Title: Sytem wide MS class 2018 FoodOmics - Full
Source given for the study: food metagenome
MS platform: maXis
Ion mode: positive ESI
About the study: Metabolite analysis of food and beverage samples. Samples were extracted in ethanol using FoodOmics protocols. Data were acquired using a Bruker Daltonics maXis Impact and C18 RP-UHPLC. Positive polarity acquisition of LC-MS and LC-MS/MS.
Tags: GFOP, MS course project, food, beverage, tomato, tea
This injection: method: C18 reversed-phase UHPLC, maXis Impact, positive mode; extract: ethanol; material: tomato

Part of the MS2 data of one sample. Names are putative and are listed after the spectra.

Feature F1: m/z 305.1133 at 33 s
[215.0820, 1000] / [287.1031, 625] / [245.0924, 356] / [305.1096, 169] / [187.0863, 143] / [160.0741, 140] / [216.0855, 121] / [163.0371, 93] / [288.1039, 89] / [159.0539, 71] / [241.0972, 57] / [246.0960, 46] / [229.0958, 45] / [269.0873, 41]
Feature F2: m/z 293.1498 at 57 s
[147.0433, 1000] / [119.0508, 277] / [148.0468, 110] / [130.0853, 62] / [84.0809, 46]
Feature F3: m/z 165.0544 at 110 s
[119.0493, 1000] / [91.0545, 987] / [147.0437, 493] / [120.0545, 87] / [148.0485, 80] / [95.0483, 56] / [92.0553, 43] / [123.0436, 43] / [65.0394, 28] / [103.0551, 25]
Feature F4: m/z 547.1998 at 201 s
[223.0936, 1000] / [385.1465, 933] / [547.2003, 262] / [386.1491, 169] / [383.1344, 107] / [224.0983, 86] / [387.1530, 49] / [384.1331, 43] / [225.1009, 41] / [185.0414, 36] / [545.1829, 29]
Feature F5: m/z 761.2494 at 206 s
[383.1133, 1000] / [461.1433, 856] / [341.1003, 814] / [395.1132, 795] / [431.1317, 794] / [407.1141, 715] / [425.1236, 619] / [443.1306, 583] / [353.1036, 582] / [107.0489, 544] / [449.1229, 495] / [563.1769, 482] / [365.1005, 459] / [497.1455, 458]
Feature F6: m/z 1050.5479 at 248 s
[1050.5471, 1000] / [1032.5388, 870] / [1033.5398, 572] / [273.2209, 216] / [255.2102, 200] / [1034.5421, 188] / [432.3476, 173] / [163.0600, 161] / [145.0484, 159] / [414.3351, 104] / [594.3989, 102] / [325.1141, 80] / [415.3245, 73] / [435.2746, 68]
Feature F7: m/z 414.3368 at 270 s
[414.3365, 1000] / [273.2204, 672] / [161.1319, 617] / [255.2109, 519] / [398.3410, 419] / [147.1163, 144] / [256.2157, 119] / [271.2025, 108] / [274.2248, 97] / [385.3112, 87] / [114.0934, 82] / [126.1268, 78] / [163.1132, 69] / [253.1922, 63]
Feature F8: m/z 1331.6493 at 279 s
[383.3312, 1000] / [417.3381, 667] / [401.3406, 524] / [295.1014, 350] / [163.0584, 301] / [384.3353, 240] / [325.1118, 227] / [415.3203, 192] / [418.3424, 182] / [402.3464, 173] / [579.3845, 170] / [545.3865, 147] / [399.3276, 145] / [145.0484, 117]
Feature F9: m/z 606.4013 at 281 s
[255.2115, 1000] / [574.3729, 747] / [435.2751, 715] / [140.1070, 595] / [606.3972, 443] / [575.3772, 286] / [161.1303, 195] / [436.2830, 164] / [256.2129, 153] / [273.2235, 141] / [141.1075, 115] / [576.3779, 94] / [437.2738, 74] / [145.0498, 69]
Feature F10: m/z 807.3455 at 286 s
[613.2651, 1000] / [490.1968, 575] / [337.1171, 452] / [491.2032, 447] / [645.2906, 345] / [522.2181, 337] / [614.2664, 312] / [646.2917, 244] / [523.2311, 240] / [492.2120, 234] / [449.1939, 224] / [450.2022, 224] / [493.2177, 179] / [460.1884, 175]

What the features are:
F1 (305.1133): Composition C15H17N2O5+; not identified further.
Fragment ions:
  305.1096 = C15H17N2O5+ (precursor)
  287.1031 = C15H15N2O4+ loss of H2O
  245.0924 = C13H13N2O3+ loss of C2H4O2
  241.0972 = C14H13N2O2+ loss of CH2O2 + H2O
  229.0958 = C13H13N2O2+ loss of C2H4O3
  215.0820 = C12H11N2O2+ loss of C3H6O3
  187.0863 = C11H11N2O+
F2 (293.1498): Ion C15H21N2O4+, likely [M+H]+ of C15H20N2O4; structure open. Likely class: Cinnamic acids and derivatives.
Possible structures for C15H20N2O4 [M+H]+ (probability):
  NC(CCCCNC(=O)C=Cc1ccc(O)cc1)C(=O)O (in silico): 0.14
  something else: 0.86
Fragment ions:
  147.0433 = C9H7O2+
  130.0853 = C6H12NO2+
  84.0809 = C5H10N+
F3 (165.0544): Composition C9H9O3+; not identified further. Likely class: Cinnamic acids and derivatives.
Fragment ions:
  147.0437 = C9H7O2+ loss of H2O
  123.0436 = C7H7O2+ loss of C2H2O
  119.0493 = C8H7O+ loss of CH2O2
  95.0483 = C6H7O+ loss of C3H2O2
  91.0545 = C7H7+ loss of C2H2O3
F4 (547.1998): Ion C22H36NaO14+, likely [M+Na]+ of C22H36O14; structure open.
Fragment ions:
  547.2003 = C22H36NaO14+ (precursor)
  385.1465 = C16H26NaO9+
  223.0936 = C10H16NaO4+
F5 (761.2494): Ion C33H45O20+, likely [M+H]+ of C33H44O20; structure open.
Fragment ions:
  563.1769 = C27H31O13+
  461.1433 = C23H25O10+
  431.1317 = C22H23O9+
  407.1141 = C23H19O7+
  395.1132 = C22H19O7+
  383.1133 = C21H19O7+
  365.1005 = C21H17O6+
  341.1003 = C19H17O6+
  107.0489 = C7H7O+
F6 (1050.5479): Ion C50H84NO22+, likely [M+H]+ of C50H83NO22; structure open. Likely class: Steroids and steroid derivatives.
Possible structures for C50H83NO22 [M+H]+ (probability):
  Lycoperoside H, CC1CNC2C(C)C3C(CC4C5CCC6CC(OC7OC(CO)C(OC8OC(CO)C(O)C(OC9OCC(O)C(O)C9O)C8OC8OC(CO)C(O)C(O)C8O)C(O)C7O)CCC6(C)C5CCC43C)OC2(O)C1: 0.18
  CC1CNC2(OC3CC4C5CCC6CC(OC7OC(CO)C(OC8OC(CO)C(O)C(OC9OCC(O)C(O)C9O)C8OC8OC(CO)C(O)C(O)C8O)C(O)C7O)CCC6(C)C5CCC4(C)C3C2C)C(O)C1 (in silico): 0.15
  something else: 0.67
Fragment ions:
  1050.5471 = C50H84NO22+ (precursor)
  1033.5398 = C50H83NO21+•
  1032.5388 = C50H82NO21+ loss of H2O
  594.3989 = C33H56NO8+
  435.2746 = C25H39O6+
  432.3476 = C27H46NO3+
  414.3351 = C27H44NO2+
  325.1141 = C12H21O10+
  273.2209 = C19H29O+
  255.2102 = C19H27+
  163.0600 = C6H11O5+
  145.0484 = C6H9O4+
F7 (414.3368): Composition C27H44NO2+; not identified further. Likely class: Steroids and steroid derivatives. May be an in-source fragment. Confidence 1.00.
Fragment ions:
  414.3365 = C27H44NO2+ (precursor)
  385.3112 = C26H41O2+ loss of CH3N
  273.2204 = C19H29O+
  255.2109 = C19H27+
  161.1319 = C12H17+
  147.1163 = C11H15+
  126.1268 = C8H16N+
F8 (1331.6493): Composition C61H103O31+; not identified further. Likely class: Steroids and steroid derivatives. Confidence 0.90.
Fragment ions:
  415.3203 = C27H43O3+
  401.3406 = C27H45O2+
  383.3312 = C27H43O+
  325.1118 = C12H21O10+
  295.1014 = C11H19O9+
  145.0484 = C6H9O4+
F9 (606.4013): Ion C34H56NO8+, likely [M+H]+ of C34H55NO8; structure open. Likely class: Steroids and steroid derivatives. Confidence 0.95.
Fragment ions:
  606.3972 = C34H56NO8+ (precursor)
  574.3729 = C33H52NO7+ loss of CH4O
  436.2830 = C25H40O6+•
  435.2751 = C25H39O6+
  255.2115 = C19H27+
  145.0498 = C6H9O4+
  140.1070 = C8H14NO+
F10 (807.3455): Ion C41H51N4O13+, likely [M+H]+ of C41H50N4O13; structure open. Likely class: Tetrapyrroles and derivatives.
Possible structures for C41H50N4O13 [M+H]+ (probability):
  C=CC1=C(C)C(Cc2[nH]c(C3c4[nH]c(Cc5[nH]c(C=O)c(C)c5CCOC5OC(CO)C(O)C(O)C5O)c(C)c4C(=O)C3C(=O)OC)c(CCC(=O)O)c2C)NC1=O: 0.50
  something else: 0.50
Fragment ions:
  646.2917 = C39H40N3O6+
  645.2906 = C35H41N4O8+
  522.2181 = C22H36NO13+
  493.2177 = C24H33N2O9+
  492.2120 = C27H30N3O6+
  490.1968 = C27H28N3O6+
  450.2022 = C25H28N3O5+
  337.1171 = C19H17N2O4+
